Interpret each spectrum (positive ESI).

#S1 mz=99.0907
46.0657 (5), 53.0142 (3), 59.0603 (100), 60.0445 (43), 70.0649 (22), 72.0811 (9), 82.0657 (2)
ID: Composition C5H11N2+; not identified further. Retention time: 14.5 min.
Annotated peaks: m/z 72.0811 C4H10N+ (loss of HCN); m/z 70.0649 C4H8N+ (loss of CH3N); m/z 59.0603 C2H7N2+ (loss of C3H4); m/z 46.0657 C2H8N+ (loss of C3H3N)

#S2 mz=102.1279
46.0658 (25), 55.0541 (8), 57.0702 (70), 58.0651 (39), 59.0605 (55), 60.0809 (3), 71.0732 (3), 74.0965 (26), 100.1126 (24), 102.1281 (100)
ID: Likely formula C6H15N ([M+H]+, ion C6H16N+). Class: Organonitrogen compounds. Retention time: 14.6 min.
Annotated peaks: m/z 102.1281 precursor; m/z 74.0965 C4H12N+ (loss of C2H4); m/z 60.0809 C3H10N+ (loss of C3H6); m/z 58.0651 C3H8N+ (loss of C3H8); m/z 57.0702 C4H9+ (loss of C2H7N); m/z 55.0541 C4H7+ (loss of C2H9N); m/z 46.0658 C2H8N+ (loss of C4H8)
Structure candidates for C6H15N [M+H]+, most likely first: N,N-dimethylbutylamine, CCCCN(C)C (0.39); Triethylamine, CCN(CC)CC (0.24); other (0.37)

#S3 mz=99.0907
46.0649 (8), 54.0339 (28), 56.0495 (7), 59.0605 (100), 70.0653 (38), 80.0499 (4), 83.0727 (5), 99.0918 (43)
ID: Likely formula C5H10N2 ([M+H]+, ion C5H11N2+). Retention time: 14.7 min.
Annotated peaks: m/z 99.0918 precursor; m/z 70.0653 C4H8N+ (loss of CH3N); m/z 59.0605 C2H7N2+ (loss of C3H4); m/z 56.0495 C3H6N+ (loss of C2H5N); m/z 54.0339 C3H4N+ (loss of C2H7N); m/z 46.0649 C2H8N+ (loss of C3H3N)

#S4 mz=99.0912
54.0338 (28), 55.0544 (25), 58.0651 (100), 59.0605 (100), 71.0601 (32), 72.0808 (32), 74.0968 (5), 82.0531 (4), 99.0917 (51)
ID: Composition C5H11N2+; not identified further. Retention time: 14.9 min.
Annotated peaks: m/z 99.0917 precursor; m/z 72.0808 C4H10N+ (loss of HCN); m/z 71.0601 C3H7N2+ (loss of C2H4); m/z 59.0605 C2H7N2+ (loss of C3H4); m/z 58.0651 C3H8N+ (loss of C2H3N); m/z 55.0544 C4H7+ (loss of CH4N2); m/z 54.0338 C3H4N+ (loss of C2H7N)

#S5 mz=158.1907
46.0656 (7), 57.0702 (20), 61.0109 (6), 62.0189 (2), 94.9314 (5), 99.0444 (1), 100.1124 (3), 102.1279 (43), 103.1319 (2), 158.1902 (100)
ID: Likely formula C10H23N ([M+H]+, ion C10H24N+). Class: Organonitrogen compounds. Retention time: 14.9 min.
Annotated peaks: m/z 158.1902 precursor; m/z 102.1279 C6H16N+ (loss of C4H8); m/z 100.1124 C6H14N+ (loss of C4H10); m/z 57.0702 C4H9+; m/z 46.0656 C2H8N+
Structure candidates for C10H23N [M+H]+, most likely first: N-butyl-N-ethylbutan-1-amine, CCCCN(CC)CCCC (0.06); N,N-dipropylbutan-1-amine, CCCCN(CCC)CCC (0.04); other (0.90)

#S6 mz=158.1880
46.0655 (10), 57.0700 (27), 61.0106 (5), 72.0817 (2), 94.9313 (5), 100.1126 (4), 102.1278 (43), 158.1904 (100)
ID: Likely formula C10H23N ([M+H]+, ion C10H24N+). Class: Organonitrogen compounds. Retention time: 15.4 min.
Annotated peaks: m/z 158.1904 precursor; m/z 102.1278 C6H16N+ (loss of C4H8); m/z 100.1126 C6H14N+ (loss of C4H10); m/z 72.0817 C4H10N+ (loss of C6H14); m/z 57.0700 C4H9+; m/z 46.0655 C2H8N+
Structure candidates for C10H23N [M+H]+, most likely first: N-butyl-N-ethylbutan-1-amine, CCCCN(CC)CCCC (0.06); N,N-dipropylbutan-1-amine, CCCCN(CCC)CCC (0.04); other (0.90)

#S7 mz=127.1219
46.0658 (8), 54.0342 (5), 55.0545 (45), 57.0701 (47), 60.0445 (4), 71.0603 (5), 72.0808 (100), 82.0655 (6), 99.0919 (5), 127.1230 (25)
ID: Likely formula C7H14N2 ([M+H]+, ion C7H15N2+). Retention time: 15.5 min.
Annotated peaks: m/z 127.1230 precursor; m/z 99.0919 C5H11N2+ (loss of C2H4); m/z 82.0655 C5H8N+ (loss of C2H7N); m/z 72.0808 C4H10N+ (loss of C3H5N); m/z 71.0603 C3H7N2+ (loss of C4H8); m/z 57.0701 C4H9+ (loss of C3H6N2); m/z 55.0545 C4H7+ (loss of C3H8N2); m/z 54.0342 C3H4N+ (loss of C4H11N); m/z 46.0658 C2H8N+ (loss of C5H7N)
Structure candidates for C7H14N2 [M+H]+, most likely first: N'-butyl-N-ethylmethanediimine, CCCCN=C=NCC (0.06); CCN=C=NCC(C)C (in silico) (0.06); N-butan-2-ylidene-N'-ethylmethanimidamide, CCN=CN=C(C)CC (0.03); N'-tert-butyl-N-ethylmethanediimine, CCN=C=NC(C)(C)C (0.03); other (0.82)

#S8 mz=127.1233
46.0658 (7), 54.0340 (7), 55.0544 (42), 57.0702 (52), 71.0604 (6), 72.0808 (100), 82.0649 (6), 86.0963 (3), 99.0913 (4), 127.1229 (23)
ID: Likely formula C7H14N2 ([M+H]+, ion C7H15N2+). Retention time: 15.6 min.
Annotated peaks: m/z 127.1229 precursor; m/z 82.0649 C5H8N+ (loss of C2H7N); m/z 72.0808 C4H10N+ (loss of C3H5N); m/z 71.0604 C3H7N2+ (loss of C4H8); m/z 57.0702 C4H9+ (loss of C3H6N2); m/z 55.0544 C4H7+ (loss of C3H8N2); m/z 54.0340 C3H4N+ (loss of C4H11N); m/z 46.0658 C2H8N+ (loss of C5H7N)

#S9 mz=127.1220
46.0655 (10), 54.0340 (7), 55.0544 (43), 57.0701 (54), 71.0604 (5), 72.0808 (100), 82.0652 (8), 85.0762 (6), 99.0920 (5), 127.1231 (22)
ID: Likely formula C7H14N2 ([M+H]+, ion C7H15N2+). Retention time: 15.6 min.
Annotated peaks: m/z 127.1231 precursor; m/z 99.0920 C5H11N2+ (loss of C2H4); m/z 85.0762 C4H9N2+ (loss of C3H6); m/z 82.0652 C5H8N+ (loss of C2H7N); m/z 72.0808 C4H10N+ (loss of C3H5N); m/z 71.0604 C3H7N2+ (loss of C4H8); m/z 57.0701 C4H9+ (loss of C3H6N2); m/z 55.0544 C4H7+ (loss of C3H8N2); m/z 54.0340 C3H4N+ (loss of C4H11N); m/z 46.0655 C2H8N+ (loss of C5H7N)
Structure candidates for C7H14N2 [M+H]+, most likely first: N'-butyl-N-ethylmethanediimine, CCCCN=C=NCC (0.06); CCN=C=NCC(C)C (in silico) (0.06); N-butan-2-ylidene-N'-ethylmethanimidamide, CCN=CN=C(C)CC (0.03); N'-tert-butyl-N-ethylmethanediimine, CCN=C=NC(C)(C)C (0.03); other (0.82)

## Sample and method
Organism or sample type: Taonia atomaria
Mass spectrometer: LCMS-qTOF
Preparation in this study: Algal surface extracted for 5 seconds with methanol; analysed by LC-qTOF mass spectrometry.
Sample metadata: material: algal surface extract; extract: methanol, 5 s surface rinse
Title: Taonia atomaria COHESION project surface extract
